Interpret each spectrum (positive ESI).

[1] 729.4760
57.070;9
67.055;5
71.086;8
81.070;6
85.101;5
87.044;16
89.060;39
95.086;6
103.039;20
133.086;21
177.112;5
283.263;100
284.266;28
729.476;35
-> C37H70NaO12+; most likely C37H70O12 as [M+Na]+. No structure assigned. This ion alone may not settle the call. Estimated probability 0.91. It comes off at 7.9 min.
Annotated peaks: 729.476 precursor | 283.263 C18H35O2+ | 177.112 C8H17O4+ | 103.039 C4H7O3+ | 95.086 C7H11+ | 89.060 C4H9O2+ | 87.044 C4H7O2+ | 85.101 C6H13+ | 81.070 C6H9+ | 71.086 C5H11+ | 67.055 C5H7+ | 57.070 C4H9+

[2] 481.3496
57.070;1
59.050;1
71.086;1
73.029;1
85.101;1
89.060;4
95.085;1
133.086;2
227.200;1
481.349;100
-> C26H50NaO6+; most likely C26H50O6 as [M+Na]+. No structure assigned. Class: Fatty Acyls. This ion alone may not settle the call. Estimated probability 0.90. It comes off at 8.2 min.
Annotated peaks: 481.349 precursor | 227.200 C14H27O2+ | 95.085 C7H11+ | 85.101 C6H13+ | 73.029 C3H5O2+ | 71.086 C5H11+ | 59.050 C3H7O+ | 57.070 C4H9+

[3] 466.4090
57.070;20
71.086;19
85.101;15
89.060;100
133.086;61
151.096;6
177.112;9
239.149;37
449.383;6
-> C25H56NO6+; most likely C25H52O6 as [M+NH4]+. No structure assigned. Class: Organooxygen compounds. Estimated probability 0.95. It comes off at 8.0 min.
Ranked candidates for C25H52O6 [M+NH4]+: CCCCCCCCCCCCCCCOCCOCCOCCOCCOCCO: 52% | other: 48%
Annotated peaks: 449.383 C25H53O6+ loss of NH3 | 239.149 C10H23O6+ | 151.096 C6H15O4+ | 85.101 C6H13+ | 71.086 C5H11+ | 57.070 C4H9+

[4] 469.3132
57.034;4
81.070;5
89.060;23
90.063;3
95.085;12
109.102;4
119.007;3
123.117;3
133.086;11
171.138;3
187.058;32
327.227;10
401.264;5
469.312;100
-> C24H46NaO7+; most likely C24H46O7 as [M+Na]+. No structure assigned. Estimated probability 0.94. It comes off at 8.0 min.
Annotated peaks: 469.312 precursor | 187.058 C6H12NaO5+ | 171.138 C10H19O2+ | 123.117 C9H15+ | 109.102 C8H13+ | 95.085 C7H11+ | 81.070 C6H9+ | 57.034 C3H5O+

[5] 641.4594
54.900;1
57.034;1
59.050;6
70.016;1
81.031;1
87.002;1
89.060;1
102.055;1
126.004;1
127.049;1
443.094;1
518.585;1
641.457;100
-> C34H66NaO9+; most likely C34H66O9 as [M+Na]+. No structure assigned. This ion alone may not settle the call. Estimated probability 0.91. It comes off at 9.1 min.
Annotated peaks: 641.457 precursor | 81.031 C3H6NaO+ | 59.050 C3H7O+ | 57.034 C3H5O+

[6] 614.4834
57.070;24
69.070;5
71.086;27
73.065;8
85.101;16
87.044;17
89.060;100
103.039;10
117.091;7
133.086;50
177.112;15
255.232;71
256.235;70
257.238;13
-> C31H68NO10+; most likely C31H64O10 as [M+NH4]+. No structure assigned. Class: Organooxygen compounds. Estimated probability 0.99. It comes off at 7.3 min.
Ranked candidates for C31H64O10 [M+NH4]+: CCCCCCCCCCCCCOCCOCCOCCOCCOCCOCCOCCOCCOCCO: 44% | CC(C)CCCCCCCCCCOCCOCCOCCOCCOCCOCCOCCOCCOCCO: 9% | CCCCCCCCCCC(C)COCCOCCOCCOCCOCCOCCOCCOCCOCCO: 3% | other: 44%
Annotated peaks: 255.232 C16H31O2+ | 177.112 C8H17O4+ | 117.091 C6H13O2+ | 103.039 C4H7O3+ | 89.060 C4H9O2+ | 87.044 C4H7O2+ | 85.101 C6H13+ | 73.065 C4H9O+ | 71.086 C5H11+ | 69.070 C5H9+ | 57.070 C4H9+

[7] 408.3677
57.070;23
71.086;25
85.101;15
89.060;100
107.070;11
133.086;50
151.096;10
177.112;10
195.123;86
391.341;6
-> C22H50NO5+; most likely C22H46O5 as [M+NH4]+. No structure assigned. Class: Organooxygen compounds. Estimated probability 0.92. It comes off at 7.7 min.
Ranked candidates for C22H46O5 [M+NH4]+: 2-[2-[2-(2-tetradecoxyethoxy)ethoxy]ethoxy]ethanol, CCCCCCCCCCCCCCOCCOCCOCCOCCO: 59% | other: 41%
Annotated peaks: 391.341 C22H47O5+ loss of NH3 | 195.123 C8H19O5+ | 151.096 C6H15O4+ | 107.070 C4H11O3+ | 85.101 C6H13+ | 71.086 C5H11+ | 57.070 C4H9+

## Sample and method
Source: Homo sapiens
Mass spectrometer: Q Exactive
Study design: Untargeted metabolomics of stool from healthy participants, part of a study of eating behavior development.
This injection: material: stool; method: C18 RP-UHPLC, Q Exactive, positive mode; extract: ethanol-water (9:1); clinical group: healthy
Dataset: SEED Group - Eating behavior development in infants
